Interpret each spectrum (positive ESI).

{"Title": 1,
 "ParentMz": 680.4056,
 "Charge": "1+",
 "msms": [[73.0281,100.0,"C3H5O2+"],[73.0646,2.4],[87.0438,10.6,"C4H7O2+"],[89.0594,67.7,"C4H9O2+"],[107.0698,6.6,"C4H11O3+"],[117.0544,4.7,"C5H9O3+"],[133.0856,36.2,"C6H13O3+"],[177.1115,2.6]]}
Ion C29H62NO16+, likely [M+NH4]+ of C29H58O16; structure open. Likely class: Carboxylic acids and derivatives. Retention 515 s.
Candidates for C29H58O16 [M+NH4]+, with the chance of each: O=COCCOCCOCCOCCOCCOCCOCCOCCOCCOCCOCCOCCOCCOCCO (in silico) 0.18; O=C(O)CCOCCOCCOCCOCCOCCOCCOCCOCCOCCOCCOCCOCCOCCO 0.07; COC(=O)COCCOCCOCCOCCOCCOCCOCCOCCOCCOCCOCCOCCOCCO 0.04; none of these 0.71

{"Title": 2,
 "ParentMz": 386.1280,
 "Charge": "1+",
 "msms": [[65.0168,4.2],[69.9090,4.1],[77.8993,4.3],[80.0854,4.4],[93.0608,5.5],[98.9439,4.5],[108.0448,4.9,"C6H6NO+"],[123.9872,4.2],[156.0110,17.1,"C6H6NO2S+"],[217.9189,4.1],[229.1083,100.0,"C12H13N4O+"],[230.1160,71.0,"C12H14N4O+•"],[231.1235,52.0,"C12H15N4O+"],[245.1023,8.9,"C12H13N4O2+"],[266.9610,4.5],[293.0706,13.0,"C12H13N4O3S+"],[293.3195,4.9],[293.8105,7.5],[311.0801,8.0],[320.1502,16.5,"C18H18N5O+"],[339.1768,4.6],[386.1280,96.7,"C18H20N5O3S+ (precursor)"]]}
Ion C18H20N5O3S+, likely [M+H]+ of C18H19N5O3S; structure open. Likely class: Benzene and substituted derivatives. Retention 894 s.
Candidates for C18H19N5O3S [M+H]+, with the chance of each: Nc1ccc(S(=O)(=O)Nc2nc3ccccc3nc2N2CCOCC2)cc1 0.11; none of these 0.89

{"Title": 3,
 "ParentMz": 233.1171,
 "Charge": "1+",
 "msms": [[69.0333,5.5,"C4H5O+"],[121.0280,8.4,"C7H5O2+"],[149.0595,100.0,"C9H9O2+"],[177.0909,3.4],[205.1220,83.0,"C13H17O2+"],[233.1153,10.8,"C14H17O3+ (precursor)"]]}
Composition C14H17O3+; not identified further. Likely class: Organooxygen compounds. Retention 751 s.

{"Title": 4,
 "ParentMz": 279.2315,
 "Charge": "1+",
 "msms": [[67.0539,28.3,"C5H7+"],[81.0696,73.3,"C6H9+"],[85.1009,31.5,"C6H13+"],[91.0539,13.6,"C7H7+"],[93.0696,19.2,"C7H9+"],[95.0851,77.0,"C7H11+"],[97.1007,11.3,"C7H13+"],[107.0850,20.9,"C8H11+"],[109.1009,54.6,"C8H13+"],[113.0955,32.4,"C7H13O+"],[119.0852,13.9,"C9H11+"],[121.1009,25.2,"C9H13+"],[123.1165,38.5,"C9H15+"],[124.0860,14.3],[127.1113,9.3,"C8H15O+"],[131.0853,9.9,"C10H11+"],[133.1011,30.5,"C10H13+"],[135.1163,39.0,"C10H15+"],[137.1324,22.8,"C10H17+"],[147.1165,10.9,"C11H15+"],[149.0231,9.3],[149.1318,24.4,"C11H17+"],[151.1481,9.9,"C11H19+"],[156.0114,14.7],[159.1165,12.0],[163.1475,10.6,"C12H19+"],[173.1324,16.0],[187.1470,9.4],[195.1381,9.4,"C12H19O2+"],[204.0435,19.4],[219.0566,31.8],[234.1353,14.7],[243.2107,12.1,"C18H27+"],[261.2209,34.7,"C18H29O+"],[262.0812,9.1],[279.2314,100.0,"C18H31O2+ (precursor)"]]}
Composition C18H31O2+; not identified further. Retention 884 s.

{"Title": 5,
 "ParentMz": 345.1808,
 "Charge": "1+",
 "msms": [[68.9723,2.3],[135.0802,100.0,"C9H11O+"],[151.0827,3.0],[173.0955,11.6,"C12H13O+"],[185.0164,2.9],[234.1118,39.4,"C13H16NO3+"],[281.2146,2.9]]}
Composition C19H25N2O4+; not identified further. Retention 787 s.

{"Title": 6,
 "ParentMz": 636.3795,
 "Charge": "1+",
 "msms": [[73.0281,100.0,"C3H5O2+"],[73.0643,2.7],[87.0439,11.3,"C4H7O2+"],[89.0593,77.0,"C4H9O2+"],[90.0626,2.8],[107.0694,5.6,"C4H11O3+"],[117.0537,4.7,"C5H9O3+"],[117.0902,4.3,"C6H13O2+"],[133.0855,38.1,"C6H13O3+"],[177.1115,2.3],[433.9839,2.5]]}
Ion C27H58NO15+, likely [M+NH4]+ of C27H54O15; structure open. Likely class: Carboxylic acids and derivatives. Retention 498 s.
Candidates for C27H54O15 [M+NH4]+, with the chance of each: O=C(O)CCOCCOCCOCCOCCOCCOCCOCCOCCOCCOCCOCCOCCO 0.16; O=COCCOCCOCCOCCOCCOCCOCCOCCOCCOCCOCCOCCOCCO (in silico) 0.11; COC(=O)COCCOCCOCCOCCOCCOCCOCCOCCOCCOCCOCCOCCO 0.07; none of these 0.66

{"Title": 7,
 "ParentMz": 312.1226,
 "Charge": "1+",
 "msms": [[240.1019,7.7,"C15H14NO2+"],[266.0811,21.6,"C16H12NO3+"],[284.0916,100.0,"C16H14NO4+"],[312.1230,48.9,"C18H18NO4+ (precursor)"]]}
Composition C18H18NO4+; not identified further. Retention 723 s.

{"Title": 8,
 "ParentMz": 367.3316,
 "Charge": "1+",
 "msms": [[149.1312,2.6],[166.1578,2.7],[183.1855,39.2,"C11H23N2+"],[349.3213,100.0,"C22H41N2O+"],[367.3317,81.0,"C22H43N2O2+ (precursor)"]]}
Ion C22H43N2O2+, likely [M+H]+ of C22H42N2O2; structure open. Retention 959 s.
Candidates for C22H42N2O2 [M+H]+, with the chance of each: 1,13-diazacyclotetracosane-2,14-dione, O=C1CCCCCCCCCCNC(=O)CCCCCCCCCCN1 0.49; none of these 0.51

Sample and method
Mass spectrometer: Q Exactive
Study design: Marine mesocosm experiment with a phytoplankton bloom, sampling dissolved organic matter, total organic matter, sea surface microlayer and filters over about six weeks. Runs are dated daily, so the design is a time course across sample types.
Run type: blank
Data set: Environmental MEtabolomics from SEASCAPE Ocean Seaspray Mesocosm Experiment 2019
